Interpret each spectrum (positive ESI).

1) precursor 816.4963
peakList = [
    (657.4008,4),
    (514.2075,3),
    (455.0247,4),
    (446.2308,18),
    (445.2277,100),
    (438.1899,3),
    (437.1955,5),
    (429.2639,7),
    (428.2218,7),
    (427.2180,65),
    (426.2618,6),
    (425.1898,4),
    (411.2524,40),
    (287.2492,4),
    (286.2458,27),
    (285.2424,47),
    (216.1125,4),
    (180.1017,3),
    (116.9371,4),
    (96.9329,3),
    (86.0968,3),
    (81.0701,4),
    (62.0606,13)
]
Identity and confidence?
Unknown. Observed at 4.8 min.

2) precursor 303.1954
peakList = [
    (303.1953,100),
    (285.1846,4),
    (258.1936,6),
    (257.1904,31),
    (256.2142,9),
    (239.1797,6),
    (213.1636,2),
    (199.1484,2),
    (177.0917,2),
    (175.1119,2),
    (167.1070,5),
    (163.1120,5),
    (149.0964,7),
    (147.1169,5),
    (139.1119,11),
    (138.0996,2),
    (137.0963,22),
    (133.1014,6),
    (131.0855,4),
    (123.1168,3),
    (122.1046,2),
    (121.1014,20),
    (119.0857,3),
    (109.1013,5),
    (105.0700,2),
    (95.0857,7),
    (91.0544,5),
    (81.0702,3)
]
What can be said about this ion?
The ion is C19H27O3+. Likely class: Prenol lipids. Estimated probability 1.00. Observed at 4.8 min.
Peak formulas, by exact mass: 81.0702 = C6H9+; 91.0544 = C7H7+; 95.0857 = C7H11+; 105.0700 = C8H9+; 109.1013 = C8H13+; 119.0857 = C9H11+; 121.1014 = C9H13+; 123.1168 = C9H15+; 131.0855 = C10H11+; 133.1014 = C10H13+; 137.0963 = C9H13O+; 139.1119 = C9H15O+; 147.1169 = C11H15+; 149.0964 = C10H13O+; 163.1120 = C11H15O+; 167.1070 = C10H15O2+; 175.1119 = C12H15O+; 177.0917 = C11H13O2+; 199.1484 = C15H19+; 213.1636 = C16H21+ (C3H6O3 lost); 239.1797 = C18H23+ (CH2O2 + H2O lost); 257.1904 = C18H25O+ (CH2O2 lost); 285.1846 = C19H25O2+ (H2O lost); 303.1953 = C19H27O3+ precursor

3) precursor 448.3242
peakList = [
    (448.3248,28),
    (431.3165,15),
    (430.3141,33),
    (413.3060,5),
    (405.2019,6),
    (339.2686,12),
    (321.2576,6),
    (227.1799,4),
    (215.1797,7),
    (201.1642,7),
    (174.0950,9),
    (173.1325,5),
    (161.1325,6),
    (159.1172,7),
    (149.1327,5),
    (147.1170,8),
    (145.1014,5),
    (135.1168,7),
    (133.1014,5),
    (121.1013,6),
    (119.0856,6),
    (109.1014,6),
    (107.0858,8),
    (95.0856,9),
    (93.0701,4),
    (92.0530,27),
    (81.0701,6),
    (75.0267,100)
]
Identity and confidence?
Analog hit: Met-HDCA | CSCCC(NC(=O)CCC(C)C1CCC2C3CC(O)C4CC(O)CCC4(C)C3CCC12C)C(=O)O | [M+H-H2O]+ | delta -58.0055 | -C2H2O2. (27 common, 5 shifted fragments) Ion formula C27H46NO2S+. The scaffold is a hypothesis. Observed at 4.9 min.
Peak formulas, by exact mass: 75.0267 = C3H7S+; 81.0701 = C6H9+; 92.0530 = C3H10NS+; 93.0701 = C7H9+; 95.0856 = C7H11+; 107.0858 = C8H11+; 109.1014 = C8H13+; 119.0856 = C9H11+; 121.1013 = C9H13+; 133.1014 = C10H13+; 135.1168 = C10H15+; 145.1014 = C11H13+; 147.1170 = C11H15+; 149.1327 = C11H17+; 159.1172 = C12H15+; 161.1325 = C12H17+; 173.1325 = C13H17+; 174.0950 = C8H16NOS+; 201.1642 = C15H21+; 215.1797 = C16H23+; 227.1799 = C17H23+; 321.2576 = C24H33+; 339.2686 = C24H35O+; 430.3141 = C27H44NOS+ (H2O lost); 448.3248 = C27H46NO2S+ precursor

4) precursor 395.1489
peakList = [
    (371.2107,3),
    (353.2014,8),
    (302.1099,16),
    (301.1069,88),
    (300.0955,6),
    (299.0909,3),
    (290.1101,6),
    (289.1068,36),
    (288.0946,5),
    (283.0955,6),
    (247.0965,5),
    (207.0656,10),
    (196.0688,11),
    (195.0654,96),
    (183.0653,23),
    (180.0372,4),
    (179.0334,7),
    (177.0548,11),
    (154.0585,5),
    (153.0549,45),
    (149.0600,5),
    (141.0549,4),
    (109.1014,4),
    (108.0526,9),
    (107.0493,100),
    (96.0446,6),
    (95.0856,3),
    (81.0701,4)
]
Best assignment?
C23H23O6+; most likely C23H22O6 as [M+H]+. No structure assigned. Likely class: Diarylheptanoids. Estimated probability 0.98. Observed at 4.9 min.
Structure candidates for C23H22O6 [M+H]+, most likely first: 0.47 COc1cc(O)c(Cc2ccccc2O)c(O)c1C(=O)CCc1ccc(O)cc1; 0.53 something else
Peak formulas, by exact mass: 81.0701 = C6H9+; 107.0493 = C7H7O+; 149.0600 = C9H9O2+; 153.0549 = C8H9O3+; 177.0548 = C10H9O3+; 179.0334 = C9H7O4+; 183.0653 = C9H11O4+; 195.0654 = C10H11O4+; 207.0656 = C11H11O4+; 247.0965 = C14H15O4+; 283.0955 = C17H15O4+; 289.1068 = C16H17O5+; 301.1069 = C17H17O5+ (C6H6O lost)

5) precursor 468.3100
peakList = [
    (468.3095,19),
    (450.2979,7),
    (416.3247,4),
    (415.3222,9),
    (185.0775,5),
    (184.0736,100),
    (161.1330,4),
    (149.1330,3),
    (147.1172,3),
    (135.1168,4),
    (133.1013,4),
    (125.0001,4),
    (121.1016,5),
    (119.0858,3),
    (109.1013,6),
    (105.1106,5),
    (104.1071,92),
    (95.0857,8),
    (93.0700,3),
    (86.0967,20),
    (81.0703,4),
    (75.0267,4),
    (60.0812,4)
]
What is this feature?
[M+H]+ of LPC 14:0, C22H46NO7P (rule-based lipid annotation). Observed at 4.9 min.
Peak formulas, by exact mass: 81.0703 = C6H9+; 86.0967 = C5H12N+; 95.0857 = C7H11+; 104.1071 = C5H14NO+; 109.1013 = C8H13+; 121.1016 = C9H13+; 125.0001 = C2H6O4P+; 184.0736 = C5H15NO4P+; 450.2979 = C22H45NO6P+ (H2O lost); 468.3095 = C22H47NO7P+ precursor

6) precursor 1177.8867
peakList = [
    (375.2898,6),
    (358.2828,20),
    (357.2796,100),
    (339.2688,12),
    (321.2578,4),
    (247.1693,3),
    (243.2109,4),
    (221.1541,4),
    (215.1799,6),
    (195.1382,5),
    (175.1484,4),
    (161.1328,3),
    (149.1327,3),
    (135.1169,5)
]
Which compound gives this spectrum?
No annotation. Observed at 5.0 min.

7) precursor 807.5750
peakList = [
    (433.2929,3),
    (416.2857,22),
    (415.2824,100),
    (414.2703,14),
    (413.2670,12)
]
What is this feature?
The ion is C48H80NaO8+. Likely class: Steroids and steroid derivatives. Estimated probability 1.00. Observed at 5.0 min.

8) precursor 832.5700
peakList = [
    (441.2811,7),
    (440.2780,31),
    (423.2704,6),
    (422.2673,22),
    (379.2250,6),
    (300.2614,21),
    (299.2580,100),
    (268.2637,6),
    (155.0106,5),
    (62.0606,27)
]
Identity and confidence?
Unassigned. Observed at 5.0 min.

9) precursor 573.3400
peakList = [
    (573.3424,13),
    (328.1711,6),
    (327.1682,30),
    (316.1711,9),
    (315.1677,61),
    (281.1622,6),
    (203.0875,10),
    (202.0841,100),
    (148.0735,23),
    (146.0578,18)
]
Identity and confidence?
Not annotated. Observed at 5.0 min.

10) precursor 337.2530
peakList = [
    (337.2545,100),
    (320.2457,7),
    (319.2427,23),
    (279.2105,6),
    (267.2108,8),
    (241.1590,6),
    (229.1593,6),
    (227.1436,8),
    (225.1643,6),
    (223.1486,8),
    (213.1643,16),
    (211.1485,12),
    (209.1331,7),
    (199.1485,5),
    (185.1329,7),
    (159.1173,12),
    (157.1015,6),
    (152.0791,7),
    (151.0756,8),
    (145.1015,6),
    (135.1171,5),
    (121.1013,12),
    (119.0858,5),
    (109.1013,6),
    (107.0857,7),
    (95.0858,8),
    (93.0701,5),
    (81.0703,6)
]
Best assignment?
The ion is C24H33O+. May be an in-source fragment. Estimated probability 0.99. Observed at 5.0 min.
Peak formulas, by exact mass: 81.0703 = C6H9+; 93.0701 = C7H9+; 95.0858 = C7H11+; 107.0857 = C8H11+; 109.1013 = C8H13+; 119.0858 = C9H11+; 121.1013 = C9H13+; 135.1171 = C10H15+; 145.1015 = C11H13+; 157.1015 = C12H13+; 159.1173 = C12H15+; 185.1329 = C14H17+; 199.1485 = C15H19+; 209.1331 = C16H17+; 211.1485 = C16H19+; 213.1643 = C16H21+; 223.1486 = C17H19+; 225.1643 = C17H21+; 227.1436 = C16H19O+; 229.1593 = C16H21O+; 241.1590 = C17H21O+ (C7H12 lost); 267.2108 = C20H27+ (C4H6O lost); 279.2105 = C21H27+ (C3H6O lost); 319.2427 = C24H31+ (H2O lost); 337.2545 = C24H33O+ precursor

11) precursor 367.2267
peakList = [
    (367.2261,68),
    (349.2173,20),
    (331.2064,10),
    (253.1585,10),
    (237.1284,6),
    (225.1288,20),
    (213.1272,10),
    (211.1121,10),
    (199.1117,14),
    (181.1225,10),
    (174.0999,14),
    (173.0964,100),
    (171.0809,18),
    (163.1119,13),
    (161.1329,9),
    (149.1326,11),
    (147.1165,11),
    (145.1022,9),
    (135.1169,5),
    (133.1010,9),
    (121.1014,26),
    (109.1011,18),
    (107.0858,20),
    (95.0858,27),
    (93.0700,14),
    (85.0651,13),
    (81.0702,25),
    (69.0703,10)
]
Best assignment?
The ion is C24H31O3+. Likely class: Steroids and steroid derivatives. Estimated probability 1.00. Observed at 5.0 min.
Peak formulas, by exact mass: 69.0703 = C5H9+; 81.0702 = C6H9+; 85.0651 = C5H9O+; 93.0700 = C7H9+; 95.0858 = C7H11+; 107.0858 = C8H11+; 109.1011 = C8H13+; 121.1014 = C9H13+; 133.1010 = C10H13+; 135.1169 = C10H15+; 145.1022 = C11H13+; 147.1165 = C11H15+; 149.1326 = C11H17+; 161.1329 = C12H17+; 163.1119 = C11H15O+; 171.0809 = C12H11O+; 173.0964 = C12H13O+; 181.1225 = C11H17O2+; 199.1117 = C14H15O+; 211.1121 = C15H15O+; 213.1272 = C15H17O+; 225.1288 = C16H17O+; 237.1284 = C17H17O+; 253.1585 = C18H21O+; 331.2064 = C24H27O+ (2 H2O lost); 349.2173 = C24H29O2+ (H2O lost); 367.2261 = C24H31O3+ precursor

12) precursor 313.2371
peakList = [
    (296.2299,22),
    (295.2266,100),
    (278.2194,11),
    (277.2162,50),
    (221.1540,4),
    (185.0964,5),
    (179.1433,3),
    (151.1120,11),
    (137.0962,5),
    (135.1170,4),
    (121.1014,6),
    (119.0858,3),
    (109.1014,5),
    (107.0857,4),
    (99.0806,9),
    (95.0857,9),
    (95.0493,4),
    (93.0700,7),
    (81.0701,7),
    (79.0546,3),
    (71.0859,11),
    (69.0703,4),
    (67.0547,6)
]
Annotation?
Level 3: related to FA 18:2;O, with +O (+15.9949 Da). (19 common, 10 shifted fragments) That gives C18H32O4 ([M+H]+). The scaffold is a hypothesis. Observed at 5.0 min.
Peak formulas, by exact mass: 79.0546 = C6H7+; 81.0701 = C6H9+; 93.0700 = C7H9+; 95.0493 = C6H7O+; 95.0857 = C7H11+; 99.0806 = C6H11O+; 107.0857 = C8H11+; 109.1014 = C8H13+; 119.0858 = C9H11+; 121.1014 = C9H13+; 135.1170 = C10H15+; 137.0962 = C9H13O+; 151.1120 = C10H15O+; 179.1433 = C12H19O+; 277.2162 = C18H29O2+ (2 H2O lost); 295.2266 = C18H31O3+ (H2O lost)

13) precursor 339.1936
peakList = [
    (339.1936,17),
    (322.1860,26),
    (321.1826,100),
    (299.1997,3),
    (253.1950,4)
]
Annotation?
The ion is C20H28NaO3+. Estimated probability 0.97. Observed at 5.1 min.
Peak formulas, by exact mass: 321.1826 = C20H26NaO2+ (H2O lost); 339.1936 = C20H28NaO3+ precursor

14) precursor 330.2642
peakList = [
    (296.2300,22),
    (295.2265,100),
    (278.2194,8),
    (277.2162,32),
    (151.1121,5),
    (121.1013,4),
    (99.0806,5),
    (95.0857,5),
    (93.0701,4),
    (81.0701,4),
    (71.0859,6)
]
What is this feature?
C18H36NO4+; most likely C18H32O4 as [M+NH4]+. No structure assigned. Estimated probability 0.99. Observed at 5.1 min.
Structure candidates for C18H32O4 [M+NH4]+, most likely first: 0.32 10,13-dioxooctadecanoic acid, CCCCCC(=O)CCC(=O)CCCCCCCCC(=O)O; 0.06 CCCCCC1OC1CC1OC1CCCCCCCC(=O)O; 0.62 something else
Peak formulas, by exact mass: 71.0859 = C5H11+; 95.0857 = C7H11+; 99.0806 = C6H11O+; 151.1121 = C10H15O+; 277.2162 = C18H29O2+ (2 H2O + NH3 lost); 295.2265 = C18H31O3+ (H2O + NH3 lost)

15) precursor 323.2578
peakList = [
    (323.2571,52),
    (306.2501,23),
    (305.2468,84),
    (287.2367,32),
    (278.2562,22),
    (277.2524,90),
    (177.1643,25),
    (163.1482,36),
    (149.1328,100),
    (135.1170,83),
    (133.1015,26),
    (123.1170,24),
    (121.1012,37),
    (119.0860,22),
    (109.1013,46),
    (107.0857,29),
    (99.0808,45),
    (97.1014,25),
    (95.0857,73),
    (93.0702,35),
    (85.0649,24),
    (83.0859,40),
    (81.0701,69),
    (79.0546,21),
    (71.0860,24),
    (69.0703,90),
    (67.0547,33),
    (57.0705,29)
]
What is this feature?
C20H35O3+; most likely C20H34O3 as [M+H]+. No structure assigned. Likely class: Prenol lipids. Estimated probability 0.87. Observed at 5.1 min.
Structure candidates for C20H34O3 [M+H]+, most likely first: 0.13 Imbricatolic Acid, C=C1CCC2C(C)(C(=O)O)CCCC2(C)C1CCC(C)CCO; 0.87 something else
Peak formulas, by exact mass: 57.0705 = C4H9+; 67.0547 = C5H7+; 69.0703 = C5H9+; 71.0860 = C5H11+; 79.0546 = C6H7+; 81.0701 = C6H9+; 83.0859 = C6H11+; 85.0649 = C5H9O+; 93.0702 = C7H9+; 95.0857 = C7H11+; 97.1014 = C7H13+; 99.0808 = C6H11O+; 107.0857 = C8H11+; 109.1013 = C8H13+; 119.0860 = C9H11+; 121.1012 = C9H13+; 123.1170 = C9H15+; 133.1015 = C10H13+; 135.1170 = C10H15+; 149.1328 = C11H17+; 163.1482 = C12H19+; 177.1643 = C13H21+; 277.2524 = C19H33O+ (CH2O2 lost); 287.2367 = C20H31O+ (2 H2O lost); 305.2468 = C20H33O2+ (H2O lost); 323.2571 = C20H35O3+ precursor

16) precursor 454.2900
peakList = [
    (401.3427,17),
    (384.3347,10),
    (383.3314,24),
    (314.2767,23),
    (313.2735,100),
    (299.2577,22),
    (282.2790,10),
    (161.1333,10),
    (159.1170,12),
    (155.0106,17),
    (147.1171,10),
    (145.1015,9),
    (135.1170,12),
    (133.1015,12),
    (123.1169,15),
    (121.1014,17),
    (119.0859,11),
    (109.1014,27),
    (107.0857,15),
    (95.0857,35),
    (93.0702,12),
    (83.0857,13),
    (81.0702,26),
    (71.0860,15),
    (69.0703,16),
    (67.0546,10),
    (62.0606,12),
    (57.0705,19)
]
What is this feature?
Level 3: C21H44NO7P | [M+H]+ | LPE 16:0 or isomer. Compound class: lysophosphatidylethanolamine. Observed at 5.1 min.
Peak formulas, by exact mass: 57.0705 = C4H9+; 62.0606 = C2H8NO+; 67.0546 = C5H7+; 69.0703 = C5H9+; 71.0860 = C5H11+; 81.0702 = C6H9+; 83.0857 = C6H11+; 93.0702 = C7H9+; 95.0857 = C7H11+; 107.0857 = C8H11+; 109.1014 = C8H13+; 119.0859 = C9H11+; 121.1014 = C9H13+; 123.1169 = C9H15+; 133.1015 = C10H13+; 135.1170 = C10H15+; 145.1015 = C11H13+; 147.1171 = C11H15+; 155.0106 = C3H8O5P+; 159.1170 = C12H15+; 161.1333 = C12H17+; 282.2790 = C18H36NO+; 313.2735 = C19H37O3+

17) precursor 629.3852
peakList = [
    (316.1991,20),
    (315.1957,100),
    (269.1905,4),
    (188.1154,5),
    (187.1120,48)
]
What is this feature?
The ion is C40H53O6+. Likely class: Prenol lipids. Estimated probability 0.96. Observed at 5.1 min.
Peak formulas, by exact mass: 187.1120 = C13H15O+; 269.1905 = C19H25O+; 315.1957 = C20H27O3+

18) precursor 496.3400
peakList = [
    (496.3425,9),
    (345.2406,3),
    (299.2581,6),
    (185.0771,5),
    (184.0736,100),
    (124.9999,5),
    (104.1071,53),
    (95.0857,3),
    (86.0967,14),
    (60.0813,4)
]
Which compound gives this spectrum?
[M+H]+ of LPC 16:0, C24H50NO7P (rule-based lipid annotation). Observed at 5.1 min.
Peak formulas, by exact mass: 60.0813 = C3H10N+; 86.0967 = C5H12N+; 104.1071 = C5H14NO+; 124.9999 = C2H6O4P+; 184.0736 = C5H15NO4P+; 299.2581 = C18H35O3+; 496.3425 = C24H51NO7P+ precursor

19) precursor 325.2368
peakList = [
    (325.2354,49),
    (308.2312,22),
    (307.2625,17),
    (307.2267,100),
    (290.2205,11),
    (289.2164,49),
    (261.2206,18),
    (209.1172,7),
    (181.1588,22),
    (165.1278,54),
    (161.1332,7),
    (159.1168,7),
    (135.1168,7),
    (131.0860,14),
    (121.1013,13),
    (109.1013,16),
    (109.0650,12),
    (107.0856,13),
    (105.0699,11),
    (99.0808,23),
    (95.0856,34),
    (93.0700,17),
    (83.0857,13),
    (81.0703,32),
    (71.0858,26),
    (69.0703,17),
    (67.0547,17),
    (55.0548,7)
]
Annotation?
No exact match. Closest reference: FA 18:2;O ([M+H]+ 297.2424), shifted by +27.9949 (+CO). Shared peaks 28, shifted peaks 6. Formula C19H32O4, [M+H]+. The formula is firmer than the structure. Observed at 5.1 min.
Peak formulas, by exact mass: 55.0548 = C4H7+; 67.0547 = C5H7+; 69.0703 = C5H9+; 71.0858 = C5H11+; 81.0703 = C6H9+; 83.0857 = C6H11+; 93.0700 = C7H9+; 95.0856 = C7H11+; 99.0808 = C6H11O+; 105.0699 = C8H9+; 107.0856 = C8H11+; 109.0650 = C7H9O+; 109.1013 = C8H13+; 121.1013 = C9H13+; 131.0860 = C10H11+; 135.1168 = C10H15+; 161.1332 = C12H17+; 165.1278 = C11H17O+; 181.1588 = C12H21O+; 261.2206 = C18H29O+ (CH2O2 + H2O lost); 289.2164 = C19H29O2+ (2 H2O lost); 307.2267 = C19H31O3+ (H2O lost); 325.2354 = C19H33O4+ precursor

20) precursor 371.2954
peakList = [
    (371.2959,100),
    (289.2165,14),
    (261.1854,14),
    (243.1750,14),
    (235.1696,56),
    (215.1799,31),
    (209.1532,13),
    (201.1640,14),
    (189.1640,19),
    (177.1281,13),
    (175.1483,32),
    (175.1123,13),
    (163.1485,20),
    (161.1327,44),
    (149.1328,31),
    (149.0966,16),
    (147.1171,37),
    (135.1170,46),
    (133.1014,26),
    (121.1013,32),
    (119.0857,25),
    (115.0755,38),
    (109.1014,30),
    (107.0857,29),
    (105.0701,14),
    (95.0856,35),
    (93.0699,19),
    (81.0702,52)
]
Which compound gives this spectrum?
The ion is C25H39O2+. Likely class: Steroids and steroid derivatives. Estimated probability 1.00. Observed at 5.1 min.
Peak formulas, by exact mass: 81.0702 = C6H9+; 93.0699 = C7H9+; 95.0856 = C7H11+; 105.0701 = C8H9+; 107.0857 = C8H11+; 109.1014 = C8H13+; 115.0755 = C6H11O2+; 119.0857 = C9H11+; 121.1013 = C9H13+; 133.1014 = C10H13+; 135.1170 = C10H15+; 147.1171 = C11H15+; 149.0966 = C10H13O+; 149.1328 = C11H17+; 161.1327 = C12H17+; 163.1485 = C12H19+; 175.1123 = C12H15O+; 175.1483 = C13H19+; 177.1281 = C12H17O+; 189.1640 = C14H21+; 201.1640 = C15H21+; 209.1532 = C13H21O2+; 215.1799 = C16H23+; 235.1696 = C15H23O2+; 243.1750 = C17H23O+; 261.1854 = C17H25O2+; 289.2165 = C19H29O2+ (C6H10 lost); 371.2959 = C25H39O2+ precursor

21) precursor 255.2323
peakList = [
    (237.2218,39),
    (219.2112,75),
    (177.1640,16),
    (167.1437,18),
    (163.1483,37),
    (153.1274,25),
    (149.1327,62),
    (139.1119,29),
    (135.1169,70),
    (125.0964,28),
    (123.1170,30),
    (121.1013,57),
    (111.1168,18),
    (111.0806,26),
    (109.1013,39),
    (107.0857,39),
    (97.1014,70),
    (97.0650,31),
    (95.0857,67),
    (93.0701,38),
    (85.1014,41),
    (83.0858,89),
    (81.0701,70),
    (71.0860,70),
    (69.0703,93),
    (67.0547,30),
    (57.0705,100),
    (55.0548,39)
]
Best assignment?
The ion is C16H31O2+. Likely class: Fatty Acyls. Estimated probability 1.00. Observed at 5.1 min.
Peak formulas, by exact mass: 55.0548 = C4H7+; 57.0705 = C4H9+; 67.0547 = C5H7+; 69.0703 = C5H9+; 71.0860 = C5H11+; 81.0701 = C6H9+; 83.0858 = C6H11+; 85.1014 = C6H13+; 93.0701 = C7H9+; 95.0857 = C7H11+; 97.0650 = C6H9O+; 97.1014 = C7H13+; 107.0857 = C8H11+; 109.1013 = C8H13+; 111.0806 = C7H11O+; 111.1168 = C8H15+; 121.1013 = C9H13+; 123.1170 = C9H15+; 125.0964 = C8H13O+; 135.1169 = C10H15+; 139.1119 = C9H15O+; 153.1274 = C10H17O+; 167.1437 = C11H19O+ (C5H12O lost); 177.1640 = C13H21+ (C3H10O2 lost); 219.2112 = C16H27+ (2 H2O lost); 237.2218 = C16H29O+ (H2O lost)

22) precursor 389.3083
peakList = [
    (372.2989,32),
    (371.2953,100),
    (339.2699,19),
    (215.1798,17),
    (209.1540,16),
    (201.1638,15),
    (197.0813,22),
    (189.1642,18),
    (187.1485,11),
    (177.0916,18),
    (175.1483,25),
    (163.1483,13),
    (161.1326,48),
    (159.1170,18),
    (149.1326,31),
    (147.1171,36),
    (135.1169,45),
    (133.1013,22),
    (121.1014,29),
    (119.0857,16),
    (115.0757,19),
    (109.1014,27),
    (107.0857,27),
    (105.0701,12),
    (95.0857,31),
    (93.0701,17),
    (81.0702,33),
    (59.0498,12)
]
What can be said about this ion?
The ion is C25H41O3+. Likely class: Steroids and steroid derivatives. Estimated probability 1.00. Observed at 5.1 min.
Structure candidates for C25H42O4 [M+H-H2O]+, most likely first: 0.23 Methyl Deoxycholate, COC(=O)CCC(C)C1CCC2C3CCC4CC(O)CCC4(C)C3CC(O)C12C; 0.03 COC1CCC2(C)C(CCC3C2CC(O)C2(C)C(C(C)CCC(=O)O)CCC32)C1; 0.74 something else
Peak formulas, by exact mass: 59.0498 = C3H7O+; 81.0702 = C6H9+; 93.0701 = C7H9+; 95.0857 = C7H11+; 105.0701 = C8H9+; 107.0857 = C8H11+; 109.1014 = C8H13+; 115.0757 = C6H11O2+; 119.0857 = C9H11+; 121.1014 = C9H13+; 133.1013 = C10H13+; 135.1169 = C10H15+; 147.1171 = C11H15+; 149.1326 = C11H17+; 159.1170 = C12H15+; 161.1326 = C12H17+; 163.1483 = C12H19+; 175.1483 = C13H19+; 177.0916 = C11H13O2+; 187.1485 = C14H19+; 189.1642 = C14H21+; 201.1638 = C15H21+; 209.1540 = C13H21O2+; 215.1798 = C16H23+; 339.2699 = C24H35O+ (CH6O2 lost); 371.2953 = C25H39O2+ (H2O lost)

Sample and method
Sample origin: Rattus norvegicus
Acquired on: Q Exactive
Material: feces
Dataset: ONR RatStudy
